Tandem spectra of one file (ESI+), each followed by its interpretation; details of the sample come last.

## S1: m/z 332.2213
[81.0698, 27] | [85.0647, 901] = C5H9O+ | [230.1535, 146] = C15H20NO+ loss of C5H10O2 |
[248.1638, 639] = C15H22NO2+ loss of C5H8O | [269.1548, 63] | [286.1840, 28] |
[291.1559, 67] | [297.1493, 105] | [314.1773, 35] |
[314.2112, 64] = C20H28NO2+ loss of H2O | [315.1599, 130] | [332.2216, 999] = precursor
Interpretation: Ion formula C20H30NO3+; adduct and structure open. Observed at 8.3 min.

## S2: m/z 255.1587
[81.0699, 77] = C6H9+ loss of C8H14O4 | [93.0697, 95] = C7H9+ loss of C7H14O4 | [95.0854, 132] = C7H11+ loss of C7H12O4 |
[107.0853, 91] = C8H11+ loss of C6H12O4 | [109.1011, 210] = C8H13+ loss of C6H10O4 | [111.0804, 77] = C7H11O+ loss of C7H12O3 |
[121.1010, 87] | [125.0959, 61] = C8H13O+ loss of C6H10O3 | [135.0804, 85] |
[135.1166, 73] = C10H15+ loss of C4H8O4 | [137.0958, 80] = C9H13O+ loss of C5H10O3 | [139.0751, 257] = C8H11O2+ loss of C6H12O2 |
[149.1323, 163] = C11H17+ loss of C3H6O4 | [151.1478, 113] = C11H19+ loss of C3H4O4 | [153.0906, 75] = C9H13O2+ loss of C5H10O2 |
[167.1427, 89] = C11H19O+ loss of C3H4O3 | [191.1430, 101] = C13H19O+ loss of CH2O2 + H2O | [195.1376, 999] = C12H19O2+ loss of C2H4O2 |
[209.1532, 131] = C13H21O2+ loss of CH2O2 | [219.1376, 65] = C14H19O2+ loss of 2 H2O | [237.1472, 132] = C14H21O3+ loss of H2O |
[255.1588, 142] = precursor
Interpretation: Ion formula C14H23O4+; adduct and structure open. Observed at 8.4 min.

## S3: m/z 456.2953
[93.0698, 202] = C7H9+ | [95.0854, 821] = C7H11+ | [105.0698, 225] = C8H9+ |
[107.0853, 284] = C8H11+ | [109.1010, 632] = C8H13+ | [119.0853, 225] = C9H11+ |
[123.0803, 262] | [125.0595, 268] = C7H9O2+ | [131.0854, 190] = C10H11+ |
[133.1009, 513] | [135.0802, 249] | [137.0959, 495] = C9H13O+ |
[149.0959, 328] = C10H13O+ | [151.0752, 439] = C9H11O2+ | [161.1322, 358] = C12H17+ |
[169.0857, 999] = C9H13O3+ | [177.0909, 349] = C11H13O2+ | [195.1012, 537] = C11H15O3+ |
[213.1115, 702] = C11H17O4+ | [229.1583, 207] = C16H21O+ | [385.2368, 496] = C24H33O4+ loss of H9NO3 |
[403.2476, 830] = C24H35O5+ loss of 2 H2O + NH3
Interpretation: Likely formula C24H38O7 ([M+NH4]+, ion C24H42NO7+). Observed at 8.7 min.

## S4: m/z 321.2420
[81.0699, 316] = C6H9+ | [93.0698, 268] = C7H9+ | [95.0854, 365] = C7H11+ |
[99.0803, 254] = C6H11O+ | [105.0697, 564] = C8H9+ | [107.0854, 427] = C8H11+ |
[109.1011, 358] = C8H13+ | [119.0853, 702] = C9H11+ | [121.1010, 297] |
[125.0959, 999] = C8H13O+ loss of C12H20O2 | [127.1115, 756] = C8H15O+ loss of C12H18O2 | [133.1009, 975] |
[145.1010, 974] | [147.1167, 262] = C11H15+ loss of C9H18O3 | [155.1063, 285] = C9H15O2+ loss of C11H18O |
[157.1010, 310] = C12H13+ loss of C8H20O3 | [159.1166, 353] | [187.1479, 367] = C14H19+ loss of C6H14O3 |
[199.1477, 648] | [285.1841, 258] | [285.2204, 275] = C20H29O+ loss of 2 H2O |
[303.1942, 367]
Interpretation: Ion formula C20H33O3+; adduct and structure open. Observed at 8.7 min.

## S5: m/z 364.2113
[81.0699, 160] = C6H9+ | [93.0697, 133] = C7H9+ | [95.0855, 208] = C7H11+ |
[107.0854, 175] = C8H11+ | [121.1009, 133] | [133.1010, 116] |
[145.1010, 137] | [171.1167, 114] = C13H15+ loss of C7H15NO5 | [215.1075, 112] |
[217.1223, 123] = C14H17O2+ loss of C6H13NO3 | [269.1529, 131] = C18H21O2+ loss of C2H9NO3 | [283.1688, 397] = C19H23O2+ loss of CH7NO3 |
[287.1634, 127] = C18H23O3+ loss of C2H7NO2 | [301.1787, 452] = C19H25O3+ loss of CH5NO2 | [311.1636, 446] = C20H23O3+ loss of 2 H2O + NH3 |
[311.2008, 149] | [329.1366, 119] | [329.1742, 999] = C20H25O4+ loss of H2O + NH3 |
[329.2108, 241] | [346.2075, 148] | [347.1849, 814] = C20H27O5+ loss of NH3 |
[364.2149, 268] = precursor
Interpretation: Likely formula C20H26O5 ([M+NH4]+, ion C20H30NO5+). Observed at 8.7 min.

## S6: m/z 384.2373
[83.0493, 255] = C5H7O+ | [95.0854, 340] = C7H11+ | [107.0854, 451] = C8H11+ |
[109.1010, 299] = C8H13+ | [119.0854, 260] = C9H11+ | [121.1009, 300] |
[133.1008, 268] | [145.1010, 235] | [149.0960, 311] = C10H13O+ |
[159.1170, 258] | [167.1066, 357] = C10H15O2+ | [189.1271, 255] = C13H17O+ loss of C7H17NO5 |
[249.1470, 294] | [275.1995, 259] = C18H27O2+ loss of C2H7NO4 | [285.1840, 526] = C19H25O2+ loss of CH9NO4 |
[303.1938, 669] = C19H27O3+ loss of CH7NO3 | [313.1782, 311] = C20H25O3+ loss of H9NO3 | [321.2046, 396] = C19H29O4+ loss of CH5NO2 |
[331.1891, 673] = C20H27O4+ loss of 2 H2O + NH3 | [331.2263, 302] | [349.2005, 999] = C20H29O5+ loss of H2O + NH3 |
[367.2123, 390]
Interpretation: Likely formula C20H30O6 ([M+NH4]+, ion C20H34NO6+). Observed at 8.3 min.

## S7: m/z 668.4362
[81.0698, 39] = C6H9+ | [85.0647, 53] = C5H9O+ | [88.0392, 271] = C3H6NO2+ |
[93.0697, 50] = C7H9+ | [95.0853, 52] = C7H11+ | [107.0853, 89] = C8H11+ |
[109.1011, 37] = C8H13+ | [111.0802, 74] = C7H11O+ | [119.0853, 60] = C9H11+ |
[121.1009, 111] | [133.1010, 46] | [135.0801, 31] |
[135.1166, 42] = C10H15+ | [137.0959, 48] = C9H13O+ | [155.1064, 60] = C9H15O2+ |
[161.0958, 38] = C11H13O+ | [175.1477, 53] = C13H19+ | [280.1896, 64] = C16H26NO3+ |
[298.2001, 99] = C16H28NO4+ | [632.4138, 43] = C36H58NO8+ loss of 2 H2O | [650.4257, 142] = C36H60NO9+ loss of H2O |
[668.4356, 999] = precursor
Interpretation: Ion formula C36H62NO10+; adduct and structure open. Observed at 8.3 min.

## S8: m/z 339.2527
[81.0698, 150] = C6H9+ | [95.0853, 151] = C7H11+ | [99.0802, 162] = C6H11O+ |
[105.0696, 204] = C8H9+ | [107.0853, 173] = C8H11+ | [109.1010, 729] = C8H13+ |
[119.0853, 302] = C9H11+ | [121.1009, 164] | [125.0958, 367] = C8H13O+ |
[127.1115, 999] = C8H15O+ | [133.1009, 298] | [145.1009, 390] |
[147.1165, 141] = C11H15+ loss of C9H20O4 | [151.1114, 143] = C10H15O+ loss of C10H20O3 | [155.1063, 153] = C9H15O2+ loss of C11H20O2 |
[159.1167, 141] | [187.1477, 147] | [199.1475, 263] |
[209.1531, 386] = C13H21O2+ loss of C7H14O2 | [227.1637, 777] = C13H23O3+ loss of C7H12O | [285.2206, 161] = C20H29O+ loss of 3 H2O |
[303.2311, 193] = C20H31O2+ loss of 2 H2O
Interpretation: Ion formula C20H35O4+; adduct and structure open. Observed at 8.4 min.

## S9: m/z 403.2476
[81.0700, 356] = C6H9+ | [93.0697, 301] = C7H9+ | [95.0492, 234] = C6H7O+ |
[95.0853, 652] = C7H11+ | [105.0697, 371] = C8H9+ | [107.0853, 376] = C8H11+ |
[109.0645, 298] = C7H9O+ | [109.1011, 457] = C8H13+ | [119.0853, 337] = C9H11+ |
[121.1011, 282] | [123.0802, 273] | [131.0851, 287] = C10H11+ |
[133.1009, 470] | [135.0804, 251] | [137.0960, 343] = C9H13O+ |
[145.1010, 335] | [151.0752, 240] = C9H11O2+ | [157.1013, 231] = C12H13+ |
[161.1326, 337] = C12H17+ | [385.1964, 409] | [385.2404, 537] |
[403.2472, 999] = precursor
Interpretation: Ion formula C24H35O5+; adduct and structure open. Observed at 8.7 min.

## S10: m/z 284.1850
[121.0645, 31] | [125.0594, 188] = C7H9O2+ loss of C8H17NO2 | [167.0699, 999] = C9H11O3+ loss of C6H15NO |
[175.1478, 31] | [203.1425, 33] | [221.1532, 155] = C14H21O2+ loss of CH5NO2 |
[229.1821, 33] | [231.1376, 32] | [249.1479, 79] = C15H21O3+ loss of H2O + NH3 |
[267.1583, 67] = C15H23O4+ loss of NH3
Interpretation: Likely formula C15H22O4 ([M+NH4]+, ion C15H26NO4+). Observed at 8.3 min.

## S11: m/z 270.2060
[81.0699, 59] = C6H9+ loss of C9H19NO3 | [95.0854, 84] = C7H11+ loss of C8H17NO3 | [97.0647, 92] = C6H9O+ loss of C9H19NO2 |
[107.0854, 84] = C8H11+ loss of C7H17NO3 | [109.1011, 62] = C8H13+ loss of C7H15NO3 | [119.0853, 143] = C9H11+ loss of C6H17NO3 |
[121.1010, 192] | [133.1010, 243] | [135.1165, 62] = C10H15+ loss of C5H13NO3 |
[147.1166, 95] = C11H15+ loss of C4H13NO3 | [159.1167, 152] | [161.0959, 51] |
[173.1322, 92] = C13H17+ loss of C2H11NO3 | [175.1478, 207] = C13H19+ loss of C2H9NO3 | [177.1271, 52] = C12H17O+ loss of C3H11NO2 |
[179.1063, 130] | [189.1635, 121] = C14H21+ loss of CH7NO3 | [199.1478, 198] = C15H19+ loss of H9NO3 |
[217.1585, 999] = C15H21O+ loss of 2 H2O + NH3 | [229.1617, 79] | [235.1689, 788] = C15H23O2+ loss of H2O + NH3 |
[253.1793, 249] = C15H25O3+ loss of NH3
Interpretation: Likely formula C15H24O3 ([M+NH4]+, ion C15H28NO3+). Observed at 8.7 min.

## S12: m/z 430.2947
[81.0335, 102] = C5H5O+ | [81.0699, 80] = C6H9+ | [91.0541, 62] = C7H7+ |
[93.0698, 122] = C7H9+ | [94.0650, 59] = C6H8N+ | [95.0490, 137] = C6H7O+ |
[95.0853, 76] = C7H11+ | [96.0806, 830] = C6H10N+ | [105.0696, 67] = C8H9+ |
[107.0853, 127] = C8H11+ | [109.0646, 159] = C7H9O+ | [109.1010, 103] = C8H13+ |
[112.0755, 732] = C6H10NO+ | [119.0852, 78] = C9H11+ | [121.0645, 89] = C8H9O+ |
[121.1009, 95] | [124.0754, 67] = C7H10NO+ | [126.0910, 76] = C7H12NO+ |
[133.1008, 65] | [145.1008, 62] | [147.1164, 61] = C11H15+ |
[430.2945, 999] = precursor
Interpretation: Ion formula C26H40NO4+; adduct and structure open. Observed at 8.3 min.

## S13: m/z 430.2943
[79.0543, 191] = C6H7+ | [81.0698, 291] = C6H9+ | [93.0698, 381] = C7H9+ |
[95.0490, 228] = C6H7O+ | [95.0853, 351] = C7H11+ | [96.0806, 999] = C6H10N+ |
[105.0695, 295] = C8H9+ | [107.0854, 349] = C8H11+ | [109.0648, 264] = C7H9O+ |
[109.1010, 251] = C8H13+ | [112.0755, 779] = C6H10NO+ | [119.0853, 222] = C9H11+ |
[121.0648, 205] = C8H9O+ | [121.1008, 261] | [123.0804, 208] |
[133.1007, 275] | [145.1010, 187] | [149.0959, 195] = C10H13O+ |
[159.1163, 211] | [395.2340, 226] | [413.1873, 218] |
[430.2940, 983] = precursor
Interpretation: Ion formula C26H40NO4+; adduct and structure open. Observed at 8.8 min.

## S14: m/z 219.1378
[81.0699, 58] = C6H9+ loss of C8H10O2 | [94.0649, 40] | [105.0697, 49] = C8H9+ loss of C6H10O2 |
[109.1010, 60] = C8H13+ loss of C6H6O2 | [119.0853, 62] = C9H11+ loss of C5H8O2 | [121.1009, 39] |
[131.0852, 73] = C10H11+ loss of C4H8O2 | [133.1009, 44] | [139.0750, 357] = C8H11O2+ loss of C6H8 |
[145.1009, 85] | [149.0595, 196] = C9H9O2+ loss of C5H10 | [159.0802, 40] = C11H11O+ loss of C3H8O |
[159.1166, 157] | [161.0958, 111] = C11H13O+ loss of C3H6O | [163.0751, 50] = C10H11O2+ loss of C4H8 |
[173.0960, 45] = C12H13O+ loss of C2H6O | [173.1321, 119] = C13H17+ loss of CH2O2 | [177.1270, 43] = C12H17O+ loss of C2H2O |
[201.0904, 100] | [201.1269, 440] = C14H17O+ loss of H2O | [201.1629, 42] |
[219.1370, 999] = precursor
Interpretation: Ion formula C14H19O2+; adduct and structure open. Observed at 8.4 min.

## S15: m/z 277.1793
[81.0699, 156] = C6H9+ loss of C11H16O3 | [93.0698, 124] = C7H9+ loss of C10H16O3 | [95.0853, 176] = C7H11+ loss of C10H14O3 |
[107.0854, 160] = C8H11+ loss of C9H14O3 | [119.0853, 151] = C9H11+ loss of C8H14O3 | [121.1009, 143] |
[131.0853, 123] = C10H11+ loss of C7H14O3 | [133.1009, 162] | [137.0594, 427] = C8H9O2+ loss of C9H16O |
[145.1010, 130] | [147.1166, 140] = C11H15+ loss of C6H10O3 | [157.1009, 133] = C12H13+ loss of C5H12O3 |
[159.1168, 133] | [171.1163, 177] = C13H15+ loss of C4H10O3 | [199.1112, 149] = C14H15O+ loss of C3H10O2 |
[217.1224, 201] = C14H17O2+ loss of C3H8O | [217.1581, 131] = C15H21O+ loss of C2H4O2 | [231.1378, 150] = C15H19O2+ loss of C2H6O |
[231.1737, 183] = C16H23O+ loss of CH2O2 | [259.1326, 213] | [259.1687, 346] = C17H23O2+ loss of H2O |
[277.1777, 999] = precursor
Interpretation: Ion formula C17H25O3+; adduct and structure open. Observed at 8.9 min.

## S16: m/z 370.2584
[81.0698, 180] = C6H9+ | [95.0853, 195] = C7H11+ | [107.0853, 230] = C8H11+ |
[109.1010, 196] = C8H13+ | [119.0853, 163] = C9H11+ | [121.1011, 201] |
[133.1010, 172] | [147.1164, 207] = C11H15+ | [165.1271, 349] = C11H17O+ |
[183.1012, 224] = C10H15O3+ loss of C10H21NO2 | [187.1478, 182] = C14H19+ loss of C6H17NO5 | [199.0957, 150] = C10H15O4+ loss of C10H21NO |
[287.1995, 219] = C19H27O2+ loss of CH9NO3 | [289.1789, 184] = C18H25O3+ loss of C2H11NO2 | [293.2102, 165] = C18H29O3+ loss of C2H7NO2 |
[299.1990, 425] = C20H27O2+ loss of H9NO3 | [305.2101, 194] = C19H29O3+ loss of CH7NO2 | [317.1736, 157] |
[317.2104, 503] = C20H29O3+ loss of 2 H2O + NH3 | [335.1835, 293] | [335.2211, 999] = C20H31O4+ loss of H2O + NH3 |
[353.2322, 307] = C20H33O5+ loss of NH3
Interpretation: Likely formula C20H32O5 ([M+NH4]+, ion C20H36NO5+). Observed at 8.4 min.

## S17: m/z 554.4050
[81.0699, 27] = C6H9+ | [95.0854, 74] = C7H11+ | [107.0855, 31] = C8H11+ |
[110.0964, 30] = C7H12N+ | [119.0855, 34] = C9H11+ | [121.1010, 32] |
[133.1009, 30] | [138.0909, 30] = C8H12NO+ | [147.1166, 36] = C11H15+ |
[156.1018, 107] = C8H14NO2+ | [159.1166, 28] | [238.1799, 86] = C14H24NO2+ |
[294.2055, 53] = C17H28NO3+ | [312.2162, 114] = C17H30NO4+ | [426.3357, 29] = C28H44NO2+ loss of C3H12O5 |
[444.3468, 86] = C28H46NO3+ loss of C3H10O4 | [462.3574, 79] = C28H48NO4+ loss of C3H8O3 | [480.3674, 56] = C28H50NO5+ loss of C3H6O2 |
[500.3728, 56] = C31H50NO4+ loss of 3 H2O | [518.3832, 159] = C31H52NO5+ loss of 2 H2O | [536.3942, 218] = C31H54NO6+ loss of H2O |
[554.4045, 999] = precursor
Interpretation: Likely formula C31H55NO7 ([M+H]+, ion C31H56NO7+). Observed at 8.4 min.

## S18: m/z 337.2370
[81.0699, 635] = C6H9+ | [93.0697, 684] = C7H9+ | [95.0854, 720] = C7H11+ |
[105.0698, 604] = C8H9+ | [107.0854, 975] = C8H11+ | [109.1011, 735] = C8H13+ |
[119.0853, 736] = C9H11+ | [121.1010, 968] | [125.0959, 989] = C8H13O+ |
[127.1115, 605] = C8H15O+ | [131.0853, 487] = C10H11+ | [133.1010, 508] |
[145.1010, 629] | [147.1167, 777] = C11H15+ loss of C9H18O4 | [153.0908, 949] = C9H13O2+ loss of C11H20O2 |
[159.1166, 516] | [173.1321, 508] = C13H17+ loss of C7H16O4 | [273.1843, 591] = C18H25O2+ loss of C2H8O2 |
[301.1789, 572] | [301.2152, 999] = C20H29O2+ loss of 2 H2O | [319.1886, 871] |
[319.2264, 708] = C20H31O3+ loss of H2O
Interpretation: Ion formula C20H33O4+; adduct and structure open. Observed at 8.5 min.

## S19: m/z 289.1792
[81.0700, 45] = C6H9+ | [91.0541, 67] = C7H7+ loss of C11H18O3 | [95.0854, 93] = C7H11+ loss of C11H14O3 |
[105.0698, 999] = C8H9+ loss of C10H16O3 | [107.0854, 47] = C8H11+ loss of C10H14O3 | [113.0959, 165] = C7H13O+ loss of C11H12O2 |
[119.0855, 52] = C9H11+ loss of C9H14O3 | [121.1011, 71] | [123.0803, 193] |
[133.0646, 99] = C9H9O+ loss of C9H16O2 | [133.1009, 56] | [139.1115, 192] = C9H15O+ loss of C9H10O2 |
[141.0908, 156] = C8H13O2+ loss of C10H12O | [151.0751, 79] = C9H11O2+ loss of C9H14O | [175.0751, 139] = C11H11O2+ loss of C7H14O |
[229.1584, 46] = C16H21O+ loss of C2H4O2 | [243.1373, 45] = C16H19O2+ loss of C2H6O | [243.1745, 48] = C17H23O+ loss of CH2O2 |
[253.1581, 44] = C18H21O+ loss of 2 H2O | [271.1335, 69] | [271.1691, 441] = C18H23O2+ loss of H2O |
[289.1796, 418] = precursor
Interpretation: Ion formula C18H25O3+; adduct and structure open. Observed at 8.7 min.

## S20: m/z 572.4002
[103.0753, 114] = C5H11O2+ | [117.0909, 133] = C6H13O2+ | [131.0701, 999] = C6H11O3+ |
[175.1329, 57] = C9H19O3+ | [189.1118, 61] = C9H17O4+
Interpretation: Likely formula C27H54O11 ([M+NH4]+, ion C27H58NO11+). Class: Organooxygen compounds. Observed at 8.4 min.
Possible structures for C27H54O11 [M+NH4]+ (probability): 0.21 CC(O)COC(C)COC(C)COC(C)COC(C)COC(C)COC(C)COC(C)COC(C)C(=O)O (in silico) | 0.06 CC(O)COC(C)COC(C)COC(C)C(=O)OC(C)COC(C)COC(C)COC(C)COC(C)CO | 0.04 CC(O)COC(C)COC(C)COC(C)COC(C)COC(C)COC(C)COC(C)COCCC(=O)O | 0.69 not listed

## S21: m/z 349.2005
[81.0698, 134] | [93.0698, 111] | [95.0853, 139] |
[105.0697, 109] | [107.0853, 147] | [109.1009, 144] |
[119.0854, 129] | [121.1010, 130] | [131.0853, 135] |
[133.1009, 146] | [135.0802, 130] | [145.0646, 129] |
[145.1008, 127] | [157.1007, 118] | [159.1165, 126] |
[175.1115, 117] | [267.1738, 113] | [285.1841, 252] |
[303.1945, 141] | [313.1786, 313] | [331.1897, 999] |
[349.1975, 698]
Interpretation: No confident match or formula. Observed at 8.3 min.

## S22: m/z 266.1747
[100.0755, 41] | [101.0788, 30] | [119.0853, 38] |
[133.1009, 47] | [145.1010, 35] | [147.1165, 53] = C11H15+ loss of C4H9NO3 |
[157.1010, 98] = C12H13+ loss of C3H11NO3 | [161.0958, 47] = C11H13O+ loss of C4H11NO2 | [161.1323, 32] |
[173.0957, 48] = C12H13O+ loss of C3H11NO2 | [175.1115, 587] = C12H15O+ loss of C3H9NO2 | [175.1473, 87] = C13H19+ loss of C2H5NO3 |
[185.1321, 113] = C14H17+ loss of CH7NO3 | [189.1269, 46] = C13H17O+ loss of C2H7NO2 | [203.1427, 407] = C14H19O+ loss of CH5NO2 |
[213.1273, 40] | [231.1376, 263] = C15H19O2+ loss of H2O + NH3 | [249.1480, 999] = C15H21O3+ loss of NH3 |
[266.1745, 116] = precursor
Interpretation: Likely formula C15H20O3 ([M+NH4]+, ion C15H24NO3+). Observed at 8.7 min.

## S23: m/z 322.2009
[83.0491, 50] = C5H7O+ | [95.0853, 62] = C7H11+ | [105.0697, 54] = C8H9+ |
[107.0854, 83] = C8H11+ | [109.1010, 61] = C8H13+ | [119.0854, 122] = C9H11+ |
[121.1009, 49] | [125.0958, 67] = C8H13O+ loss of C10H15NO3 | [159.1169, 50] |
[165.0544, 70] = C9H9O3+ loss of C9H19NO | [173.0961, 49] = C12H13O+ loss of C6H15NO3 | [187.1116, 76] = C13H15O+ loss of C5H13NO3 |
[193.1950, 66] = C14H25+ loss of C4H3NO4 | [227.1429, 69] = C16H19O+ loss of C2H9NO3 | [241.1585, 89] = C17H21O+ loss of CH7NO3 |
[245.1527, 58] = C16H21O2+ loss of C2H7NO2 | [259.1713, 173] | [269.1540, 109] = C18H21O2+ loss of 2 H2O + NH3 |
[287.1638, 999] = C18H23O3+ loss of H2O + NH3 | [304.1951, 52] | [305.1749, 505] = C18H25O4+ loss of NH3 |
[322.2026, 193] = precursor
Interpretation: Likely formula C18H24O4 ([M+NH4]+, ion C18H28NO4+). Observed at 8.4 min.
Possible structures for C18H24O4 [M+NH4]+ (probability): 0.14 CC1=CC(=O)C(C)(CCC(=O)O)C2C3CC4CC12CC4(C)O3 | 0.13 CC(C=CC1(O)C(C)=C(C2CC2)C(=O)CC1(C)C)=CC(=O)O | 0.06 C=CCC1=C(C)C(O)(C=CC(C)=CC(=O)O)C(C)(C)CC1=O | 0.06 CC12CCC34CC3(CC(=O)O)C(=O)CCC4C1(C)CCC2=O | 0.61 not listed

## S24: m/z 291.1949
[81.0699, 116] = C6H9+ | [95.0854, 144] = C7H11+ loss of C11H16O3 | [97.0647, 319] = C6H9O+ loss of C12H18O2 |
[107.0854, 126] = C8H11+ loss of C10H16O3 | [109.1011, 127] = C8H13+ loss of C10H14O3 | [119.0855, 115] = C9H11+ loss of C9H16O3 |
[121.1010, 120] | [133.1010, 116] | [135.0799, 120] |
[145.1010, 128] | [171.1376, 999] = C10H19O2+ loss of C8H8O | [173.1323, 125] = C13H17+ loss of C5H10O3 |
[175.1115, 259] = C12H15O+ loss of C6H12O2 | [189.1271, 116] = C13H17O+ loss of C5H10O2 | [215.1430, 146] = C15H19O+ loss of C3H8O2 |
[227.1430, 160] = C16H19O+ loss of C2H8O2 | [245.1533, 131] = C16H21O2+ loss of C2H6O | [255.1372, 147] |
[255.1742, 125] = C18H23O+ loss of 2 H2O | [273.1483, 188] | [273.1842, 586] = C18H25O2+ loss of H2O |
[291.1943, 536] = precursor
Interpretation: Ion formula C18H27O3+; adduct and structure open. Observed at 8.8 min.

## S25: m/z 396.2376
[85.0648, 100] = C5H9O+ | [95.0854, 92] = C7H11+ | [107.0855, 97] = C8H11+ |
[109.1010, 91] = C8H13+ | [113.0960, 166] = C7H13O+ | [121.1010, 169] |
[133.1014, 91] | [145.1010, 107] | [159.1169, 159] |
[161.1328, 94] = C12H17+ | [205.1219, 97] = C13H17O2+ loss of C8H17NO4 | [221.1535, 178] = C14H21O2+ loss of C7H13NO4 |
[315.1951, 172] = C20H27O3+ loss of CH7NO3 | [329.1741, 93] = C20H25O4+ loss of CH9NO2 | [333.2054, 92] = C20H29O4+ loss of CH5NO2 |
[343.1899, 176] = C21H27O4+ loss of 2 H2O + NH3 | [343.2270, 114] | [347.1848, 999] = C20H27O5+ loss of CH7NO |
[355.1887, 92] | [361.2001, 287] = C21H29O5+ loss of H2O + NH3 | [361.2388, 89] |
[379.2139, 131]
Interpretation: Likely formula C21H30O6 ([M+NH4]+, ion C21H34NO6+). Observed at 8.6 min.
